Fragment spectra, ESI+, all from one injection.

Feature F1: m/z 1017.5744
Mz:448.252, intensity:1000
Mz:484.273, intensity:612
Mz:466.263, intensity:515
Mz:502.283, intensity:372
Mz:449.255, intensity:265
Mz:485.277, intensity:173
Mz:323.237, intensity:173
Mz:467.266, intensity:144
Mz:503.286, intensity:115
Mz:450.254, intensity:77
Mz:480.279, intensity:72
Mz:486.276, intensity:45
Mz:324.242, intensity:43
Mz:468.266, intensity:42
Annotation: No confident match or formula. tR 239 s.

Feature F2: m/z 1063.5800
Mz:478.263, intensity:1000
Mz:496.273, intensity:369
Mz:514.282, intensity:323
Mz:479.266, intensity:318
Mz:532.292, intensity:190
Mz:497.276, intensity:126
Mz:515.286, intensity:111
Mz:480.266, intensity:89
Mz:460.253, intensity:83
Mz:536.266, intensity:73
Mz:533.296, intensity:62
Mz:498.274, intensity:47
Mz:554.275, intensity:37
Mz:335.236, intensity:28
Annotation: Ion formula C52H91N2O16S2+; adduct and structure open. Likely class: Steroids and steroid derivatives. tR 246 s.
Peak formulas, by exact mass: 478.263: C26H40NO5S+; 498.274: C22H44NO9S+

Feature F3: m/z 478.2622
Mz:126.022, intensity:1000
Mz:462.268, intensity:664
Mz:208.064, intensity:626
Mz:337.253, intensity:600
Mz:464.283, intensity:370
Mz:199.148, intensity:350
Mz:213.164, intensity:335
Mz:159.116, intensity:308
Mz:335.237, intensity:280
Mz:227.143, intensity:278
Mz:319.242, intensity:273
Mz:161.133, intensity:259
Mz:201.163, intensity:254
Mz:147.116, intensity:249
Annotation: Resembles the [M+H-2H2O]+ spectrum of (((3a,7a,14a)-3,7,14-trihydroxy-24-oxocholan-24-yl)amino)ethanesulfonic acid (CC(CCC(=O)NCCS(=O)(=O)O)C1CCC2(O)C3C(O)CC4CC(O)CCC4(C)C3CCC12C, m/z 480.2778); the precursor differs by -H2. That gives C26H40NO5S+. The link is tentative. tR 252 s.
Peak formulas, by exact mass: 126.022: C2H8NO3S+; 147.116: C11H15+; 159.116: C12H15+; 161.133: C12H17+; 199.148: C15H19+; 201.163: C15H21+; 208.064: C7H14NO4S+; 213.164: C16H21+; 227.143: C16H19O+; 319.242: C24H31+ loss of C2H9NO5S; 335.237: C24H31O+ loss of C2H9NO4S; 337.253: C24H33O+ loss of C2H7NO4S

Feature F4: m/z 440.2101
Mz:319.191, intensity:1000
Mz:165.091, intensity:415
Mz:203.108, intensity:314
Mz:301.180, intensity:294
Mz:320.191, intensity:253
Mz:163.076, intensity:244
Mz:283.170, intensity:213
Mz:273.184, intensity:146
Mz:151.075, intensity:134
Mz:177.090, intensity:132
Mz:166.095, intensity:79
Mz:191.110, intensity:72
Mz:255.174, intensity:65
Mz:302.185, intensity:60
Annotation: Ion formula C22H34NO6S+; adduct and structure open. tR 265 s.
Peak formulas, by exact mass: 151.075: C9H11O2+; 163.076: C10H11O2+; 165.091: C10H13O2+; 177.090: C11H13O2+; 191.110: C9H19O2S+; 255.174: C18H23O+ loss of C4H11NO5S; 283.170: C19H23O2+ loss of C3H11NO4S; 301.180: C19H25O3+ loss of C3H9NO3S; 319.191: C19H27O4+ loss of C3H7NO2S

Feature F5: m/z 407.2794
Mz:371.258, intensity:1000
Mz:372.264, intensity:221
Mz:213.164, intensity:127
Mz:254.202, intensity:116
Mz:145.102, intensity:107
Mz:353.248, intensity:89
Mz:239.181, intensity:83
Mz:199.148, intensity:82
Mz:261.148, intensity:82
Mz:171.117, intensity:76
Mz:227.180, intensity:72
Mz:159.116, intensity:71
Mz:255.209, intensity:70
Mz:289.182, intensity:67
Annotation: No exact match. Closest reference: a known compound, CC(CC(=O)O)C1CCC2C3C(O)CC4CC(O)CCC4(C)C3CC(O)C12C ([M+H-H2O]+ 377.2686), shifted by +30.0106 (+CH2O). That gives C24H39O5+. The formula is firmer than the structure. tR 272 s.
Peak formulas, by exact mass: 145.102: C11H13+; 159.116: C12H15+; 171.117: C13H15+; 199.148: C15H19+; 213.164: C16H21+ loss of C8H18O5; 227.180: C17H23+ loss of C7H16O5; 254.202: C19H26+•; 261.148: C16H21O3+ loss of C8H18O2; 353.248: C24H33O2+ loss of 3 H2O; 371.258: C24H35O3+ loss of 2 H2O

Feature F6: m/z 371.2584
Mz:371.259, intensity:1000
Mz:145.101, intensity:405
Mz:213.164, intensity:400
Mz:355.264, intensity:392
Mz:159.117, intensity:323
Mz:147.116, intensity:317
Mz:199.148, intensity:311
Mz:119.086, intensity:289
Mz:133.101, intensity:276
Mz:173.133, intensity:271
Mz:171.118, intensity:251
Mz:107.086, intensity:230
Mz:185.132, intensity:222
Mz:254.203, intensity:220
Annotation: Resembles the [M+H-2H2O]+ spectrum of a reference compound (CC(CC(O)C(=O)O)C1CCC2C3C(O)CC4CC(O)CCC4(C)C3CCC12C, m/z 373.2737); the precursor differs by -H2. That gives C24H35O3+. The formula is firmer than the structure. Possibly an in-source product of F5. tR 273 s.
Peak formulas, by exact mass: 107.086: C8H11+; 119.086: C9H11+; 133.101: C10H13+; 145.101: C11H13+; 147.116: C11H15+; 159.117: C12H15+; 171.118: C13H15+; 173.133: C13H17+ loss of C11H18O3; 185.132: C14H17+ loss of C10H18O3; 199.148: C15H19+ loss of C9H16O3; 213.164: C16H21+ loss of C8H14O3; 254.203: C19H26+•; 371.259: precursor

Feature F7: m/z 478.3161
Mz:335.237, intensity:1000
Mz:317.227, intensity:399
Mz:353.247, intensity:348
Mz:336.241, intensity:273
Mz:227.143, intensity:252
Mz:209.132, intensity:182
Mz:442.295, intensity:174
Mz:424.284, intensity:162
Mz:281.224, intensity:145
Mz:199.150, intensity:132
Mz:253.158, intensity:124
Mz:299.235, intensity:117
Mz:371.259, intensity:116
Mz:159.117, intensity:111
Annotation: C27H44NO6+; most likely C27H43NO6 as [M+H]+. No structure assigned. Likely class: Steroids and steroid derivatives. tR 276 s.
Peak formulas, by exact mass: 159.117: C12H15+; 227.143: C16H19O+; 253.158: C18H21O+; 317.227: C24H29+ loss of C3H15NO6; 335.237: C24H31O+ loss of C3H13NO5; 353.247: C24H33O2+ loss of C3H11NO4; 371.259: C24H35O3+ loss of C3H9NO3; 424.284: C27H38NO3+ loss of 3 H2O; 442.295: C27H40NO4+ loss of 2 H2O
Ranked candidates for C27H43NO6 [M+H]+: CC(NC(=O)CCC(C)C1CCC2C3C(=O)CC4CC(O)CCC4(C)C3CC(O)C12C)C(=O)O (in silico): 13%; CC(CCC(=O)N(C)CC(=O)O)C1CCC2C3C(=O)CC4CC(O)CCC4(C)C3CC(O)C12C (in silico): 3%; none of these: 84%

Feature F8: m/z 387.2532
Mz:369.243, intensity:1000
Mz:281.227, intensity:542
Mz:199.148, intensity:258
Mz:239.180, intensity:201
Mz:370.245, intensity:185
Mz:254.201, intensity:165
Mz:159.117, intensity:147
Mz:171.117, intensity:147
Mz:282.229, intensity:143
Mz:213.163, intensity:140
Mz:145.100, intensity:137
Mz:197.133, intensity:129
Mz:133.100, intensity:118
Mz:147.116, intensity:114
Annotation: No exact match. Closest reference: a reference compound, CC(CC(=O)O)C1CCC2C3C(O)CC4CC(O)CCC4(C)C3CC(O)C12C ([M+H-2H2O]+ 359.2581), shifted by +27.9949 (+CO). Ion formula C24H35O4+. The scaffold is a hypothesis. tR 278 s.
Peak formulas, by exact mass: 133.100: C10H13+; 147.116: C11H15+; 159.117: C12H15+; 171.117: C13H15+; 197.133: C15H17+ loss of C9H18O4; 199.148: C15H19+ loss of C9H16O4; 213.163: C16H21+ loss of C8H14O4; 239.180: C18H23+ loss of C6H12O4; 281.227: C21H29+ loss of C3H6O4; 369.243: C24H33O3+ loss of H2O

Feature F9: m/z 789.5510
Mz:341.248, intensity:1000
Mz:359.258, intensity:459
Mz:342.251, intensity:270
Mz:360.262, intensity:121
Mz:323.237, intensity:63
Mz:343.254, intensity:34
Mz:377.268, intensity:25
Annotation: Ion formula C46H77O10+; adduct and structure open. Likely class: Steroids and steroid derivatives. tR 292 s.
Peak formulas, by exact mass: 323.237: C23H31O+; 341.248: C23H33O2+; 359.258: C23H35O3+
Ranked candidates for C23H38O5 [2M+H]+: Norcholic acid, CC(CC(=O)O)C1CCC2C3C(O)CC4CC(O)CCC4(C)C3CC(O)C12C: 30%; Noravicholic acid, CC(CC(=O)O)C1C(O)CC2C3C(O)CC4CC(O)CCC4(C)C3CCC21C: 15%; none of these: 55%

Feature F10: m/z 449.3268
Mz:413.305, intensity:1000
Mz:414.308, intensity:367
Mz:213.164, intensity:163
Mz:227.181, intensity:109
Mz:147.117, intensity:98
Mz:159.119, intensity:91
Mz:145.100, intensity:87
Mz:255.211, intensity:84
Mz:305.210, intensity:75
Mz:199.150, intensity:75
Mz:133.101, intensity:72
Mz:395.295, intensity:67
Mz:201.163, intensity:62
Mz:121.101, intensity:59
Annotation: Level 2: C27H46O6 | [M+H-H2O]+ | CC(CCCC(CO)C(=O)O)C1CCC2C3C(O)CC4CC(O)CCC4(C)C3CC(O)C12C A positional isomer or stereoisomer could give the same spectrum. tR 319 s.
Peak formulas, by exact mass: 121.101: C9H13+; 133.101: C10H13+; 147.117: C11H15+; 201.163: C15H21+; 213.164: C16H21+; 227.181: C17H23+; 255.211: C19H27+ loss of C8H18O5; 395.295: C27H39O2+ loss of 3 H2O; 413.305: C27H41O3+ loss of 2 H2O

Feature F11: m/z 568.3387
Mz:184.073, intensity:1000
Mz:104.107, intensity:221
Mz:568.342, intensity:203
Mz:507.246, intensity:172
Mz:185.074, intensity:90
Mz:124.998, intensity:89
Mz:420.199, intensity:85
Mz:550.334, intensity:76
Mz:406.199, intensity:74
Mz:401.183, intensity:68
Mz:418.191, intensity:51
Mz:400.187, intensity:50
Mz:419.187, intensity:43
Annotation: Lipid: LPC 22:6 (C30H50NO7P, [M+H]+). Double-bond position and branching are not determined. tR 379 s.
Peak formulas, by exact mass: 104.107: C5H14NO+; 184.073: C5H15NO4P+; 406.199: C18H33NO7P+ loss of C12H18; 568.342: precursor

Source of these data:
Organism or sample type: Mus musculus
Acquired on: impact
Sample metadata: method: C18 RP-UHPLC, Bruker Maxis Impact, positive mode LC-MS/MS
Keywords: GNPS, Metabolomics, mus musculus
